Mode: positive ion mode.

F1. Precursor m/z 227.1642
227.1634 24 C13H23O3+ precursor
209.1531 21 C13H21O2+ loss of H2O
191.1431 26 C13H19O+ loss of 2 H2O
173.1326 13 C13H17+ loss of 3 H2O
163.1482 9 C12H19+ loss of CH2O2 + H2O
149.1326 9 C11H17+ loss of C2H6O3
149.0962 3
147.1169 4 C11H15+ loss of C2H8O3
135.1168 10 C10H15+ loss of C3H8O3
135.0805 4
133.1012 6
131.0855 4
125.0962 100 C8H13O+
123.1168 4
123.0805 14
121.1012 7
119.0856 4
115.0754 3
113.0597 3
111.0805 16 C7H11O+
109.1013 6 C8H13+
107.0855 21 C8H11+
105.0699 5 C8H9+
101.0597 3
100.1121 7
99.0805 5 C6H11O+
97.0648 4
95.0856 9 C7H11+
93.0699 15 C7H9+
85.0649 15 C5H9O+
83.0493 4
81.0701 7 C6H9+
79.0545 3
ID: The ion is C13H23O3+. Confidence 1.00. Retention time: 7.7 min.

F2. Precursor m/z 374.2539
199.1329 16 C11H19O3+
199.0965 8 C10H15O4+
181.1223 100 C11H17O2+
181.0879 6
167.1067 4 C10H15O2+
163.1118 25 C11H15O+
153.0911 6 C9H13O2+
145.1013 16 C11H13+
141.0911 3
139.1117 6 C9H15O+
139.0754 3
135.1169 3
123.0805 47
121.1012 19
111.0805 4 C7H11O+
107.0856 3
105.0699 9 C8H9+
99.0805 10 C6H11O+
99.0441 3
95.0855 4
93.0699 4
85.0649 12 C5H9O+
81.0701 4
ID: Likely formula C19H32O6 ([M+NH4]+, ion C19H36NO6+). Confidence 0.98. Retention time: 7.7 min.

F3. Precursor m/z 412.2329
226.1803 14 C13H24NO2+
211.0962 6 C11H15O4+
185.1174 22 C10H17O3+
185.0819 4
183.1379 5 C11H19O2+
183.1022 4 C10H15O3+
167.1068 100 C10H15O2+
167.0706 4
165.0913 4
153.0911 5 C9H13O2+
151.0756 4 C9H11O2+
150.1277 4
149.0962 20 C10H13O+
149.0598 32 C9H9O2+
139.1117 8 C9H15O+
139.0754 4 C8H11O2+
133.1013 10
131.0856 7 C10H11+
127.0753 3
125.0962 8 C8H13O+
123.0805 7
121.1013 12
109.0649 15 C7H9O+
107.0856 25 C8H11+
105.0698 3
105.0336 4 C7H5O+
99.0442 6 C5H7O2+
97.0649 4
95.0856 7 C7H11+
95.0492 4
93.0700 5 C7H9+
87.0442 4
85.0649 73 C5H9O+
81.0701 5 C6H9+
79.0545 3
ID: Likely formula C21H30O7 ([M+NH4]+, ion C21H34NO7+). Confidence 0.86. Retention time: 7.9 min.

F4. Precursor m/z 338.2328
188.1283 7 C9H18NO3+
181.0861 4
173.1174 82 C9H17O3+
172.1333 100 C9H18NO2+
170.1177 46 C9H16NO2+
168.1384 6 C10H18NO+
167.1068 6 C10H15O2+
155.1068 66 C9H15O2+
153.0912 5 C9H13O2+
152.1069 4
151.1119 18 C10H15O+
150.1278 5 C10H16N+
149.0963 6 C10H13O+
137.0962 8 C9H13O+
135.0805 4 C9H11O+
133.1012 26
125.0962 6 C8H13O+
121.1013 4
119.0856 8 C9H11+
111.0805 4 C7H11O+
109.1013 73 C8H13+
109.0650 4
107.0856 10 C8H11+
105.0699 4
95.0856 6 C7H11+
93.0700 26 C7H9+
91.0542 4
83.0857 3
81.0701 5 C6H9+
ID: The ion is C19H32NO4+. Confidence 0.96. Retention time: 7.8 min.

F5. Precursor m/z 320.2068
303.1830 7
285.1700 6 C15H25O5+ loss of H2O + NH3
167.0703 19 C9H11O3+
163.1329 31 C8H19O3+
157.1223 4 C9H17O2+
145.1223 3
141.0546 100 C7H9O3+
139.1118 5 C9H15O+
129.0546 4 C6H9O3+
123.0441 17 C7H7O2+
111.0441 6 C6H7O2+
107.0703 6 C4H11O3+
101.0597 5 C5H9O2+
95.0492 36 C6H7O+
89.0598 7 C4H9O2+
79.0544 4 C6H7+
ID: Likely formula C15H26O6 ([M+NH4]+, ion C15H30NO6+). Confidence 0.98. Retention time: 7.9 min.

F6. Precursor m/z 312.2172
277.1803 26 C17H25O3+ loss of H2O + NH3
262.1803 21 C16H24NO2+ loss of CH6O2
259.1696 16 C17H23O2+ loss of 2 H2O + NH3
245.1539 16 C16H21O2+ loss of CH9NO2
241.1587 8 C17H21O+ loss of H9NO3
231.1744 8 C16H23O+ loss of CH7NO3
211.1316 8
172.1334 13 C9H18NO2+
167.1068 9 C10H15O2+
158.1176 30 C8H16NO2+
154.1227 15 C9H16NO+
153.0913 9 C9H13O2+
149.0599 100 C9H9O2+
144.1021 45
140.1071 45
137.0961 8 C9H13O+
133.1013 11
130.0864 16
129.0547 18 C6H9O3+
126.0914 68
125.0962 12 C8H13O+
123.0805 11
121.1013 9
119.0856 10 C9H11+
112.0758 20
111.0805 10 C7H11O+
109.1013 16 C8H13+
109.0649 12 C7H9O+
107.0856 14 C8H11+
105.0336 10 C7H5O+
99.0441 10 C5H7O2+
97.0649 8 C6H9O+
95.0856 20 C7H11+
93.0700 17 C7H9+
83.0857 10 C6H11+
81.0701 16 C6H9+
ID: The ion is C17H30NO4+. Confidence 0.97. Retention time: 7.8 min.

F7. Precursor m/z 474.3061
267.1594 100 C15H23O4+
249.1488 71 C15H21O3+
231.1382 22 C15H19O2+
213.1279 7 C15H17O+
209.1173 36 C12H17O3+
207.1382 13 C13H19O2+
203.1435 4 C14H19O+
197.1173 6 C11H17O3+
191.1068 15 C12H15O2+
189.1275 14 C13H17O+
185.1328 4
183.1020 3
173.0961 4 C12H13O+
171.1168 6 C13H15+
167.1068 14 C10H15O2+
165.0912 4 C10H13O2+
153.0910 4 C9H13O2+
149.0963 6 C10H13O+
141.0911 10 C8H13O2+
139.1118 6 C9H15O+
139.0755 5 C8H11O2+
135.0806 6 C9H11O+
127.0755 4
125.0962 4
123.0805 9
121.1012 8
111.0805 7 C7H11O+
109.0649 5 C7H9O+
107.0856 5 C8H11+
101.0598 4
99.0441 12 C5H7O2+
95.0856 5 C7H11+
95.0492 5 C6H7O+
93.0699 4 C7H9+
85.0650 5 C5H9O+
81.0701 4
ID: Likely formula C24H40O8 ([M+NH4]+, ion C24H44NO8+). Confidence 0.90. Retention time: 8.0 min.

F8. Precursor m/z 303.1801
167.0704 20
163.1330 17 C8H19O3+
157.1225 4
147.0652 4
141.0546 100 C7H9O3+
139.1118 8 C9H15O+
129.0547 8 C6H9O3+
123.0441 21 C7H7O2+
121.1012 4
111.0441 9 C6H7O2+
107.0703 7 C4H11O3+
101.0597 8 C5H9O2+
95.0492 54 C6H7O+
89.0598 9 C4H9O2+
79.0545 7 C6H7+
ID: The ion is C15H27O6+. Confidence 0.97. Retention time: 7.9 min.

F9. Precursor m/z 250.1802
250.1805 100 C15H24NO2+ precursor
233.1177 4
232.2053 5
232.1702 6 C15H22NO+ loss of H2O
232.1409 4
222.1856 3
215.1431 3
215.1068 5
208.1698 3
201.1588 3
190.1302 3
186.1353 3
174.0998 3
173.0962 24 C12H13O+ loss of C3H11NO
161.0958 3 C11H13O+ loss of C4H11NO
152.1069 8 C9H14NO+ loss of C6H10O
150.0998 2
148.1200 3
145.1012 4 C11H13+
140.1069 2
137.0962 69 C9H13O+
133.1008 3
126.0914 6 C7H12NO+
121.1011 2
119.0856 14 C9H11+
114.0913 15 C6H12NO+
109.1012 10 C8H13+
107.0857 3 C8H11+
105.0697 2
98.0966 5 C6H12N+
96.0808 37 C6H10N+
95.0855 4 C7H11+
93.0698 4 C7H9+
91.0543 6 C7H7+
81.0702 4 C6H9+
79.0544 4 C6H7+
ID: The ion is C15H24NO2+. Confidence 1.00. Retention time: 8.0 min.

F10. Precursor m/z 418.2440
201.1120 4 C10H17O4+
183.1018 100 C10H15O3+
165.0912 54 C10H13O2+
153.0911 4
147.0805 15 C10H11O+
147.0655 4 C6H11O4+
137.0963 5 C9H13O+
129.0548 5 C6H9O3+
123.0805 17
119.0857 4
109.0650 3
105.0700 3
101.0598 3
99.0442 6 C5H7O2+
97.0649 3
95.0856 7 C7H11+
95.0493 5 C6H7O+
93.0700 5 C7H9+
87.0442 11 C4H7O2+
81.0701 3
ID: Likely formula C20H32O8 ([M+NH4]+, ion C20H36NO8+). Confidence 0.99. Retention time: 7.8 min.

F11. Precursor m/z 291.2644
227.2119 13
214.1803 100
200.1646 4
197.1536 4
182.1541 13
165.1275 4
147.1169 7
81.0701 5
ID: No annotation. Retention time: 7.8 min.

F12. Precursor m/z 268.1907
268.1921 8 C15H26NO3+ precursor
250.1802 100 C15H24NO2+ loss of H2O
232.1696 4
137.0961 81 C9H13O+
126.0913 12 C7H12NO+
119.0855 10 C9H11+
114.0914 17 C6H12NO+
109.1012 11 C8H13+
98.0964 9 C6H12N+
96.0808 37 C6H10N+
95.0855 4
91.0543 4
ID: The ion is C15H26NO3+. Confidence 1.00. Retention time: 8.0 min.
Ranked candidates for C15H25NO3 [M+H]+: 0.25 2-[1-[(2-oxoazepan-1-yl)methyl]cyclohexyl]acetic acid, O=C(O)CC1(CN2CCCCCC2=O)CCCCC1 | 0.75 not listed

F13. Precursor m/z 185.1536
185.1536 62 C11H21O2+ precursor
167.1431 7 C11H19O+ loss of H2O
167.1068 10
149.1326 47 C11H17+ loss of 2 H2O
149.0964 9
143.0856 4
139.1116 3
131.0857 4
125.0961 11 C8H13O+ loss of C3H8O
123.1169 15 C9H15+ loss of C2H6O2
121.1012 30
117.9797 5
111.0805 6 C7H11O+ loss of C4H10O
109.1012 100 C8H13+ loss of C3H8O2
109.0648 9
107.0855 52 C8H11+ loss of C3H10O2
105.0699 4
99.0805 4 C6H11O+ loss of C5H10O
97.1012 11 C7H13+ loss of C4H8O2
97.0649 5 C6H9O+ loss of C5H12O
95.0855 12 C7H11+ loss of C4H10O2
93.0699 41 C7H9+ loss of C4H12O2
91.0543 4 C7H7+ loss of C4H14O2
85.0649 33 C5H9O+
83.0857 13 C6H11+
81.0701 32 C6H9+
79.0544 12 C6H7+
ID: Likely formula C11H20O2 ([M+H]+, ion C11H21O2+). Confidence 0.89. Retention time: 7.7 min.

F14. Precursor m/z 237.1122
219.1380 4
192.1383 55
163.0754 66 C10H11O2+ loss of C3H6O2
119.0492 25 C8H7O+
115.0754 7 C6H11O2+
105.0336 100 C7H5O+
97.0648 4 C6H9O+
95.0492 5 C6H7O+
ID: Likely formula C13H16O4 ([M+H]+, ion C13H17O4+). Confidence 0.93. Retention time: 7.9 min.

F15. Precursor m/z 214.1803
214.1802 100 C12H24NO2+ precursor
200.0707 4
197.1537 16 C12H21O2+ loss of NH3
182.1541 26 C11H20NO+ loss of CH4O
179.1432 2
172.0757 13
165.1275 15 C11H17O+ loss of CH7NO
164.1434 8 C11H18N+ loss of CH6O2
162.1278 3 C11H16N+ loss of CH8O2
161.1327 3 C12H17+ loss of 2 H2O + NH3
147.1169 36 C11H15+ loss of CH9NO2
137.1326 3 C10H17+ loss of C2H7NO2
135.1168 4 C10H15+ loss of C2H9NO2
123.1169 11 C9H15+ loss of C3H9NO2
123.0806 2
121.1012 12
119.0856 19 C9H11+ loss of C3H13NO2
114.0914 2 C6H12NO+
111.0804 2 C7H11O+
109.1012 3 C8H13+
109.0649 2 C7H9O+
107.0856 7 C8H11+
105.0700 18 C8H9+
100.0758 3 C5H10NO+
99.0805 5 C6H11O+
98.0965 2
97.0649 6 C6H9O+
95.0856 20 C7H11+
93.0700 7 C7H9+
91.0543 15 C7H7+
85.0649 3 C5H9O+
84.0809 3 C5H10N+
83.0857 4 C6H11+
83.0493 3 C5H7O+
81.0701 45 C6H9+
79.0544 8 C6H7+
ID: The ion is C12H24NO2+. Confidence 1.00. Retention time: 7.8 min.

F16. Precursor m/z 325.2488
325.2493 6 C18H33N2O3+ precursor
171.1493 63 C9H19N2O+
154.1227 100 C9H16NO+
137.0961 4
109.1013 12 C8H13+
ID: Likely formula C18H32N2O3 ([M+H]+, ion C18H33N2O3+). Confidence 0.84. Retention time: 7.8 min.

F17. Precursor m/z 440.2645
405.2311 5
387.2198 5
212.1645 5 C12H22NO2+
211.0963 5 C11H15O4+
195.1019 5 C11H15O3+
185.1174 24 C10H17O3+
183.1017 7 C10H15O3+
173.1327 4 C13H17+
170.1177 10 C9H16NO2+
167.1068 100 C10H15O2+
165.0913 4 C10H13O2+
159.1170 5 C12H15+
153.0910 6 C9H13O2+
151.0754 5 C9H11O2+
149.0962 20 C10H13O+
149.0598 27 C9H9O2+
139.1117 8 C9H15O+
139.0756 4 C8H11O2+
135.0805 5 C9H11O+
133.1013 5
131.0855 7 C10H11+
125.0961 9 C8H13O+
125.0600 4 C7H9O2+
123.0805 9
121.1012 12
119.0855 5 C9H11+
111.0805 5 C7H11O+
109.0649 15 C7H9O+
107.0856 20 C8H11+
99.0442 8 C5H7O2+
97.0648 4
95.0855 9 C7H11+
95.0492 6 C6H7O+
93.0700 6 C7H9+
85.0649 79 C5H9O+
81.0701 6 C6H9+
ID: The ion is C23H38NO7+. Confidence 0.98. Retention time: 7.8 min.

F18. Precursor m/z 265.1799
265.1798 100 C16H25O3+ precursor
247.1694 11 C16H23O2+ loss of H2O
247.1330 5
233.1536 12 C15H21O2+ loss of CH4O
215.1432 15 C15H19O+ loss of CH6O2
207.1017 8 C12H15O3+ loss of C4H10
205.1587 38 C14H21O+ loss of C2H4O2
205.1228 8 C13H17O2+ loss of C3H8O
192.1383 35
189.1274 9 C13H17O+ loss of C3H8O2
187.1482 66 C14H19+ loss of C2H6O3
177.1638 5 C13H21+ loss of C3H4O3
173.1324 6 C13H17+ loss of C3H8O3
173.0963 6
159.1170 8 C12H15+
151.1118 6 C10H15O+
149.0963 7 C10H13O+
147.1169 14 C11H15+
147.0805 6 C10H11O+
145.1012 35 C11H13+
137.0961 5 C9H13O+
135.0804 7 C9H11O+
133.1012 20
131.0856 25 C10H11+
123.0805 6
121.1012 11
119.0856 14 C9H11+
119.0492 10 C8H7O+
109.1012 8 C8H13+
109.0649 7 C7H9O+
107.0855 20 C8H11+
105.0699 18 C8H9+
99.0441 7 C5H7O2+
95.0855 11 C7H11+
93.0699 9 C7H9+
81.0701 14 C6H9+
ID: The ion is C16H25O3+. Confidence 1.00. Retention time: 8.0 min.

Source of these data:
Source given for the study: environmental samples
Mass spectrometer: Q Exactive
Preparation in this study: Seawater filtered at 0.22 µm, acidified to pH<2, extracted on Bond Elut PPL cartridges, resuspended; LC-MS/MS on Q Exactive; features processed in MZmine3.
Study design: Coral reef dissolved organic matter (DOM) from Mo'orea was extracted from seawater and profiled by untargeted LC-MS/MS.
Material: seawater DOM (PPL extract)
Method: Q Exactive LC-MS/MS, PPL extract
Setting: coral reef, Mo'orea
Dataset: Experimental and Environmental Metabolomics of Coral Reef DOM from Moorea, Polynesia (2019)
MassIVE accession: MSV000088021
